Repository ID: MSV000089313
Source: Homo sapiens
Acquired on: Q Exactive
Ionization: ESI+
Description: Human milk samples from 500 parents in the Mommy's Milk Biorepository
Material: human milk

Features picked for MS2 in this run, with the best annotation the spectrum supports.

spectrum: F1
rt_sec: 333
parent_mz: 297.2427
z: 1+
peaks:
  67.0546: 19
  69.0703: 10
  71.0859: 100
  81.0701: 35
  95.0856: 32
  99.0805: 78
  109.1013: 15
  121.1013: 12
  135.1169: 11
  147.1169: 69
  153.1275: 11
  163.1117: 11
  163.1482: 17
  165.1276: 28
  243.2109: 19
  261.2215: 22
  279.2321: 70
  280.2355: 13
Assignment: Composition C18H33O3+; not identified further.
Fragment ions: 279.2321 = C18H31O2+ (H2O lost) | 261.2215 = C18H29O+ (2 H2O lost) | 243.2109 = C18H27+ (3 H2O lost) | 165.1276 = C11H17O+ | 163.1482 = C12H19+ | 163.1117 = C11H15O+ | 153.1275 = C10H17O+ | 147.1169 = C11H15+ | 135.1169 = C10H15+ | 121.1013 = C9H13+ | 109.1013 = C8H13+ | 99.0805 = C6H11O+ | 95.0856 = C7H11+ | 81.0701 = C6H9+ | 71.0859 = C5H11+ | 69.0703 = C5H9+ | 67.0546 = C5H7+

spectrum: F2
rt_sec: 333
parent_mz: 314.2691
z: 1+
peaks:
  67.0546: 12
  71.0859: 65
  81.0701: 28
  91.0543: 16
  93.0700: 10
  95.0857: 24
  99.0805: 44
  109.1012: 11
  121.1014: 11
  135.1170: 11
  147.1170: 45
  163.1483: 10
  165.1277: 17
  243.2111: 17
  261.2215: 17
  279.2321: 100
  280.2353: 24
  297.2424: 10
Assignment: Composition C18H36NO3+; not identified further. Class: Fatty Acyls.
Fragment ions: 297.2424 = C18H33O3+ (NH3 lost) | 279.2321 = C18H31O2+ (H2O + NH3 lost) | 261.2215 = C18H29O+ (2 H2O + NH3 lost) | 243.2111 = C18H27+ (H9NO3 lost) | 165.1277 = C11H17O+ | 163.1483 = C12H19+ | 147.1170 = C11H15+ | 135.1170 = C10H15+ | 121.1014 = C9H13+ | 109.1012 = C8H13+ | 99.0805 = C6H11O+ | 95.0857 = C7H11+ | 93.0700 = C7H9+ | 91.0543 = C7H7+ | 81.0701 = C6H9+ | 71.0859 = C5H11+ | 67.0546 = C5H7+

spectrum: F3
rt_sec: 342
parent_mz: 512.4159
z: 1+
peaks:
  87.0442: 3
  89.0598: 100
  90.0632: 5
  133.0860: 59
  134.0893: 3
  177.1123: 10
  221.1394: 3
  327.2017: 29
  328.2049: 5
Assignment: C26H58NO8+; most likely C26H54O8 as [M+NH4]+. No structure assigned. Class: Organooxygen compounds.
Fragment ions: 327.2017 = C14H31O8+ | 177.1123 = C8H17O4+ | 133.0860 = C6H13O3+ | 89.0598 = C4H9O2+
Structure candidates for C26H54O8 [M+NH4]+, most likely first: 0.30 Dodecylheptaglycol, CCCCCCCCCCCCOCCOCCOCCOCCOCCOCCOCCO | 0.05 CCCCCCCCCCC(C)OCCOCCOCCOCCOCCOCCOCCO (in silico) | 0.65 other

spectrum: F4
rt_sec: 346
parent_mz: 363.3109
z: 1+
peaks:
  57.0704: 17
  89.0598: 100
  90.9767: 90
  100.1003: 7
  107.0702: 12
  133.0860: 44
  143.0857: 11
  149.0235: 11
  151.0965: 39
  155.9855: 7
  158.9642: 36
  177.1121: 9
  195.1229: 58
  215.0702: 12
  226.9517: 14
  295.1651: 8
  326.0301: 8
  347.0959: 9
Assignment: C20H43O5+; most likely C20H42O5 as [M+H]+. No structure assigned. Class: Organooxygen compounds.
Fragment ions: 195.1229 = C8H19O5+ | 151.0965 = C6H15O4+ | 107.0702 = C4H11O3+ | 57.0704 = C4H9+
Structure candidates for C20H42O5 [M+H]+, most likely first: 0.30 3,6,9,12-Tetraoxatetracosan-1-ol, CCCCCCCCCCCCOCCOCCOCCOCCO | 0.03 2-[2-[2-[2-(3-methylundecoxy)ethoxy]ethoxy]ethoxy]ethanol, CCCCCCCCC(C)CCOCCOCCOCCOCCO | 0.03 2-[2-[2-(2-dodecan-2-yloxyethoxy)ethoxy]ethoxy]ethanol, CCCCCCCCCCC(C)OCCOCCOCCOCCO | 0.64 other

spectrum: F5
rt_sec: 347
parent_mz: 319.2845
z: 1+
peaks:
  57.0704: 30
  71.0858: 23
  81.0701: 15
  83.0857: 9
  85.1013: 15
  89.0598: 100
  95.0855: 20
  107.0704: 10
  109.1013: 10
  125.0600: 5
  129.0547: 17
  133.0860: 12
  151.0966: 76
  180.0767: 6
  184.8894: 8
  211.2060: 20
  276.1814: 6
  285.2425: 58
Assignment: C18H39O4+; most likely C18H38O4 as [M+H]+. No structure assigned.
Fragment ions: 285.2425 = C17H33O3+ (CH6O lost) | 151.0966 = C6H15O4+ | 109.1013 = C8H13+ | 107.0704 = C4H11O3+ | 95.0855 = C7H11+ | 85.1013 = C6H13+ | 83.0857 = C6H11+ | 81.0701 = C6H9+ | 71.0858 = C5H11+ | 57.0704 = C4H9+
Structure candidates for C18H38O4 [M+H]+, most likely first: 0.23 Triethylene Glycol Monododecyl Ether, CCCCCCCCCCCCOCCOCCOCCO | 0.77 other

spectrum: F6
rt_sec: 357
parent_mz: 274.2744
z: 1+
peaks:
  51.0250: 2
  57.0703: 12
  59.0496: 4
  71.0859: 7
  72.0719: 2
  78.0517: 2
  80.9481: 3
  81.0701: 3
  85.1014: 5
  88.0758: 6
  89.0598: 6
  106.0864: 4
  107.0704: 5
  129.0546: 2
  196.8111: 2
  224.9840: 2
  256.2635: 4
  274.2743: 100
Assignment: Composition C16H36NO2+; not identified further.
Fragment ions: 274.2743 = C16H36NO2+ precursor | 256.2635 = C16H34NO+ (H2O lost) | 106.0864 = C4H12NO2+ | 88.0758 = C4H10NO+ | 85.1014 = C6H13+ | 81.0701 = C6H9+ | 71.0859 = C5H11+ | 59.0496 = C3H7O+ | 57.0703 = C4H9+

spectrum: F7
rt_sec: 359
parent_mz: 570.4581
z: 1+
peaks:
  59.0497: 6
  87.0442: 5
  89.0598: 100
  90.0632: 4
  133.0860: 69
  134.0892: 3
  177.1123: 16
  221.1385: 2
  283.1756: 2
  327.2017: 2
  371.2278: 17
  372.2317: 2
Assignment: C29H64NO9+; most likely C29H60O9 as [M+NH4]+. No structure assigned. Class: Organooxygen compounds.
Fragment ions: 371.2278 = C16H35O9+ | 177.1123 = C8H17O4+ | 133.0860 = C6H13O3+ | 89.0598 = C4H9O2+ | 87.0442 = C4H7O2+ | 59.0497 = C3H7O+
Structure candidates for C29H60O9 [M+NH4]+, most likely first: 0.26 CCCCCCCCCCCC(C)OCCOCCOCCOCCOCCOCCOCCOCCO | 0.14 CCCCCCCCCCCCCOCCOCCOCCOCCOCCOCCOCCOCCO | 0.04 CCCCCCCCCCC(CC)OCCOCCOCCOCCOCCOCCOCCOCCO (in silico) | 0.03 CCCCCCC(CCCCCC)OCCOCCOCCOCCOCCOCCOCCOCCO (in silico) | 0.53 other

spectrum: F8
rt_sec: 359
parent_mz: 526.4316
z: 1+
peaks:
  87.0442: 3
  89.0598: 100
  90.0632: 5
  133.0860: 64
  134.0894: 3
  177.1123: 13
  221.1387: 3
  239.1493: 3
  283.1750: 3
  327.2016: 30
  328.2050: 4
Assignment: C27H60NO8+; most likely C27H56O8 as [M+NH4]+. No structure assigned. Class: Organooxygen compounds.
Fragment ions: 327.2016 = C14H31O8+
Structure candidates for C27H56O8 [M+NH4]+, most likely first: 0.19 CCCCCCCCCCCCCOCCOCCOCCOCCOCCOCCOCCO | 0.10 CCCCCCCCCCCC(C)OCCOCCOCCOCCOCCOCCOCCO (in silico) | 0.71 other

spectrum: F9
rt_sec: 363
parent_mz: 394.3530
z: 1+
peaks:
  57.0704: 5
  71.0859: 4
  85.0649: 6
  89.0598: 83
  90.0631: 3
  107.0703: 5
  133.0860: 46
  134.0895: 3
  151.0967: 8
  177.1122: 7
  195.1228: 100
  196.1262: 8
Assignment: C21H48NO5+; most likely C21H44O5 as [M+NH4]+. No structure assigned. Class: Organooxygen compounds.
Fragment ions: 195.1228 = C8H19O5+ | 151.0967 = C6H15O4+ | 107.0703 = C4H11O3+ | 85.0649 = C5H9O+ | 71.0859 = C5H11+ | 57.0704 = C4H9+
Structure candidates for C21H44O5 [M+NH4]+, most likely first: 0.13 2-[2-[2-(2-tridecoxyethoxy)ethoxy]ethoxy]ethanol, CCCCCCCCCCCCCOCCOCCOCCOCCO | 0.06 2-[2-[2-(2-tridecan-7-yloxyethoxy)ethoxy]ethoxy]ethanol, CCCCCCC(CCCCCC)OCCOCCOCCOCCO | 0.04 CCCCCCCCCCCC(C)OCCOCCOCCOCCO (in silico) | 0.77 other

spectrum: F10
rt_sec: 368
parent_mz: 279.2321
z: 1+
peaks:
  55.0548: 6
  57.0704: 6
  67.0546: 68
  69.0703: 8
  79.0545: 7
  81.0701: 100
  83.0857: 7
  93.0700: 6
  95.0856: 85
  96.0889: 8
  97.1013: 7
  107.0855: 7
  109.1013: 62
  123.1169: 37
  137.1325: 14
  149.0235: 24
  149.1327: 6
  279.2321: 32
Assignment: Composition C18H31O2+; not identified further. Class: Fatty Acyls.
Fragment ions: 279.2321 = C18H31O2+ precursor | 149.1327 = C11H17+ | 137.1325 = C10H17+ | 123.1169 = C9H15+ | 109.1013 = C8H13+ | 107.0855 = C8H11+ | 97.1013 = C7H13+ | 95.0856 = C7H11+ | 93.0700 = C7H9+ | 83.0857 = C6H11+ | 81.0701 = C6H9+ | 79.0545 = C6H7+ | 69.0703 = C5H9+ | 67.0546 = C5H7+ | 57.0704 = C4H9+ | 55.0548 = C4H7+

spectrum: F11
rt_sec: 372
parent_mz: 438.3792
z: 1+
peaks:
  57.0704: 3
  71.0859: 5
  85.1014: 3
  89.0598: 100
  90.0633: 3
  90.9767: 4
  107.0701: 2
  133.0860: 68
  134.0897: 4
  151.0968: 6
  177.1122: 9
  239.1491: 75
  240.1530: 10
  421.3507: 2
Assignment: C23H52NO6+; most likely C23H48O6 as [M+NH4]+. No structure assigned. Class: Organooxygen compounds.
Fragment ions: 239.1491 = C10H23O6+ | 151.0968 = C6H15O4+ | 71.0859 = C5H11+
Structure candidates for C23H48O6 [M+NH4]+, most likely first: 0.13 2-[2-[2-[2-(2-tridecoxyethoxy)ethoxy]ethoxy]ethoxy]ethanol, CCCCCCCCCCCCCOCCOCCOCCOCCOCCO | 0.08 CCCCCCCCCCCC(C)OCCOCCOCCOCCOCCO (in silico) | 0.03 CCCCCCCC(CCCCC)OCCOCCOCCOCCOCCO | 0.76 other

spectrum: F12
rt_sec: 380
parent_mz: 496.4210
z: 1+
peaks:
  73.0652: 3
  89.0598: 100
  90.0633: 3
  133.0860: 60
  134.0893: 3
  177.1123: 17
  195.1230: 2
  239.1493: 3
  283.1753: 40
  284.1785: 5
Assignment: C26H58NO7+; most likely C26H54O7 as [M+NH4]+. No structure assigned. Class: Organooxygen compounds.
Fragment ions: 283.1753 = C12H27O7+
Structure candidates for C26H54O7 [M+NH4]+, most likely first: 0.30 3,6,9,12,15,18-Hexaoxadotriacontan-1-ol, CCCCCCCCCCCCCCOCCOCCOCCOCCOCCOCCO | 0.07 CCCCCCCCCCCCC(C)OCCOCCOCCOCCOCCOCCO (in silico) | 0.63 other

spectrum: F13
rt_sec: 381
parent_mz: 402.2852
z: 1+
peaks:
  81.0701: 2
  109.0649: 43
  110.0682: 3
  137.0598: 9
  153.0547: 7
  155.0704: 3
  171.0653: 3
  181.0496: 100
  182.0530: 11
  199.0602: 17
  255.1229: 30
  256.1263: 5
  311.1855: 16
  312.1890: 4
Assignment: C21H40NO6+; most likely C21H36O6 as [M+NH4]+. No structure assigned.
Fragment ions: 199.0602 = C9H11O5+ | 181.0496 = C9H9O4+ | 153.0547 = C8H9O3+ | 137.0598 = C8H9O2+ | 109.0649 = C7H9O+
Structure candidates for C21H36O6 [M+NH4]+, most likely first: 0.22 tributyl cyclohexane-1,2,4-tricarboxylate, CCCCOC(=O)C1CCC(C(=O)OCCCC)C(C(=O)OCCCC)C1 | 0.13 tributyl cyclohexane-1,2,3-tricarboxylate, CCCCOC(=O)C1CCCC(C(=O)OCCCC)C1C(=O)OCCCC | 0.11 tributyl cyclohexane-1,3,5-tricarboxylate, CCCCOC(=O)C1CC(C(=O)OCCCC)CC(C(=O)OCCCC)C1 | 0.09 tris(2-methylpropyl) cyclohexane-1,2,3-tricarboxylate, CC(C)COC(=O)C1CCCC(C(=O)OCC(C)C)C1C(=O)OCC(C)C | 0.07 tris(2-methylpropyl) cyclohexane-1,3,5-tricarboxylate, CC(C)COC(=O)C1CC(C(=O)OCC(C)C)CC(C(=O)OCC(C)C)C1 | 0.38 other

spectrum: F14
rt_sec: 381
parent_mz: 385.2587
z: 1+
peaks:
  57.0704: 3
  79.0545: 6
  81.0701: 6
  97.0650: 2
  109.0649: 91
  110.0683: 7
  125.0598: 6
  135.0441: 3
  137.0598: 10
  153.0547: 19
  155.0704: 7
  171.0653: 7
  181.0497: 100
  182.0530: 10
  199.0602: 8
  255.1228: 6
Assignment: C21H37O6+; most likely C21H36O6 as [M+H]+. No structure assigned.
Fragment ions: 255.1228 = C13H19O5+ | 199.0602 = C9H11O5+ | 181.0497 = C9H9O4+ | 171.0653 = C8H11O4+ | 155.0704 = C8H11O3+ | 153.0547 = C8H9O3+ | 137.0598 = C8H9O2+ | 125.0598 = C7H9O2+ | 109.0649 = C7H9O+ | 81.0701 = C6H9+ | 79.0545 = C6H7+
Structure candidates for C21H36O6 [M+H]+, most likely first: 0.22 tributyl cyclohexane-1,2,3-tricarboxylate, CCCCOC(=O)C1CCCC(C(=O)OCCCC)C1C(=O)OCCCC | 0.15 tributyl cyclohexane-1,2,4-tricarboxylate, CCCCOC(=O)C1CCC(C(=O)OCCCC)C(C(=O)OCCCC)C1 | 0.09 tris(2-methylpropyl) cyclohexane-1,2,3-tricarboxylate, CC(C)COC(=O)C1CCCC(C(=O)OCC(C)C)C1C(=O)OCC(C)C | 0.06 tributyl cyclohexane-1,3,5-tricarboxylate, CCCCOC(=O)C1CC(C(=O)OCCCC)CC(C(=O)OCCCC)C1 | 0.06 tris(2-methylpropyl) cyclohexane-1,2,4-tricarboxylate, CC(C)COC(=O)C1CCC(C(=O)OCC(C)C)C(C(=O)OCC(C)C)C1 | 0.42 other

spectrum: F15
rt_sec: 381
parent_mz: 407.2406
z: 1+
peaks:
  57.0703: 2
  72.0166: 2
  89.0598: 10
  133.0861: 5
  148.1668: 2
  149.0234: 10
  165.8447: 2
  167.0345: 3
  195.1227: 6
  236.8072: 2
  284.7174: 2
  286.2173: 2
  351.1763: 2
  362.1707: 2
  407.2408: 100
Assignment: C21H36NaO6+; most likely C21H36O6 as [M+Na]+. No structure assigned. Another ion of the same compound would help confirm this.
Fragment ions: 407.2408 = C21H36NaO6+ precursor | 195.1227 = C8H19O5+ | 167.0345 = C8H7O4+ | 149.0234 = C8H5O3+ | 57.0703 = C4H9+

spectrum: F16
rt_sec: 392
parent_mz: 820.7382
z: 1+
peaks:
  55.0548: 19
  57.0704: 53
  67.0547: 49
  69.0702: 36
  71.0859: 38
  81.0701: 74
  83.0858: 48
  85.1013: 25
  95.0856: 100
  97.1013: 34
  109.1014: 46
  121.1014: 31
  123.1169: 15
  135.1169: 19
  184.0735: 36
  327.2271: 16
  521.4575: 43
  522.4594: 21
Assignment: Level 3: TG 48:2 | C51H94O6 | [M+NH4]+.
Fragment ions: 521.4575 = C33H61O4+ | 135.1169 = C10H15+ | 123.1169 = C9H15+ | 121.1014 = C9H13+ | 109.1014 = C8H13+ | 97.1013 = C7H13+ | 95.0856 = C7H11+ | 85.1013 = C6H13+ | 83.0858 = C6H11+ | 81.0701 = C6H9+ | 71.0859 = C5H11+ | 69.0702 = C5H9+ | 67.0547 = C5H7+ | 57.0704 = C4H9+ | 55.0548 = C4H7+

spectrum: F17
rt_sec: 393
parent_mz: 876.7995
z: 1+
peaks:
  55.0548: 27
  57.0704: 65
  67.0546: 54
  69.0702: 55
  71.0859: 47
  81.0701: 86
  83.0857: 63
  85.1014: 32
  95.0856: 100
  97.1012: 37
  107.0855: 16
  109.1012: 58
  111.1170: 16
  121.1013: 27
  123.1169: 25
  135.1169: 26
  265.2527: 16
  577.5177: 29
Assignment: Best ion formula, uncertain: C55H106NO6+.
Fragment ions: 265.2527 = C18H33O+ | 135.1169 = C10H15+ | 123.1169 = C9H15+ | 121.1013 = C9H13+ | 111.1170 = C8H15+ | 109.1012 = C8H13+ | 107.0855 = C8H11+ | 97.1012 = C7H13+ | 95.0856 = C7H11+ | 85.1014 = C6H13+ | 83.0857 = C6H11+ | 81.0701 = C6H9+ | 71.0859 = C5H11+ | 69.0702 = C5H9+ | 67.0546 = C5H7+ | 57.0704 = C4H9+ | 55.0548 = C4H7+

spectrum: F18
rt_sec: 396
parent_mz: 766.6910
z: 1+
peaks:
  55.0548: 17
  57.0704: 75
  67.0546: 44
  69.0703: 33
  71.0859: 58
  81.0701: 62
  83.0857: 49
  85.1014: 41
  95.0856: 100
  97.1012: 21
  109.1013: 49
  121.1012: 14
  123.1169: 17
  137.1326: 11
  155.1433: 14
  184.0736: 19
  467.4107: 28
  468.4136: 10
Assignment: Best ion formula, uncertain: C47H92NO6+.
Fragment ions: 467.4107 = C29H55O4+ | 184.0736 = C9H12O4+• | 155.1433 = C10H19O+ | 137.1326 = C10H17+ | 123.1169 = C9H15+ | 121.1012 = C9H13+ | 109.1013 = C8H13+ | 97.1012 = C7H13+ | 95.0856 = C7H11+ | 85.1014 = C6H13+ | 83.0857 = C6H11+ | 81.0701 = C6H9+ | 71.0859 = C5H11+ | 69.0703 = C5H9+ | 67.0546 = C5H7+ | 57.0704 = C4H9+ | 55.0548 = C4H7+

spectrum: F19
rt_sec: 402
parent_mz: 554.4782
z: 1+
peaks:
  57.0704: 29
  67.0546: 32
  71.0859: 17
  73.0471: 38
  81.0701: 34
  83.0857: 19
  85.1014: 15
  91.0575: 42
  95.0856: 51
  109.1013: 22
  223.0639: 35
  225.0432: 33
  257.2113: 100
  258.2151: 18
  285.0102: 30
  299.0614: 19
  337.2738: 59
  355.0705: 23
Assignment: Level 3: DG 12:0_18:2 | C33H60O5 | [M+NH4]+. Chain lengths come from the fragments; sn-positions and double-bond positions are open.
Fragment ions: 337.2738 = C21H37O3+ | 257.2113 = C15H29O3+ | 109.1013 = C8H13+ | 95.0856 = C7H11+ | 85.1014 = C6H13+ | 83.0857 = C6H11+ | 81.0701 = C6H9+ | 71.0859 = C5H11+ | 67.0546 = C5H7+ | 57.0704 = C4H9+

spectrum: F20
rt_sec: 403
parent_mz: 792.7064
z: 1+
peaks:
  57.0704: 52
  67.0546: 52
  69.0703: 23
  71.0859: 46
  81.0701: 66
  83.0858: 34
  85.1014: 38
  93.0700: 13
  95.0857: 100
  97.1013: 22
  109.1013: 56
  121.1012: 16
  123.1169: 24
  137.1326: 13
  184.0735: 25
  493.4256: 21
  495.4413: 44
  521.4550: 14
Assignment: triacylglycerol; TG 46:2; C49H90O6; [M+NH4]+.
Fragment ions: 495.4413 = C31H59O4+ | 493.4256 = C31H57O4+ | 137.1326 = C10H17+ | 123.1169 = C9H15+ | 121.1012 = C9H13+ | 109.1013 = C8H13+ | 97.1013 = C7H13+ | 95.0857 = C7H11+ | 93.0700 = C7H9+ | 85.1014 = C6H13+ | 83.0858 = C6H11+ | 81.0701 = C6H9+ | 71.0859 = C5H11+ | 69.0703 = C5H9+ | 67.0546 = C5H7+ | 57.0704 = C4H9+
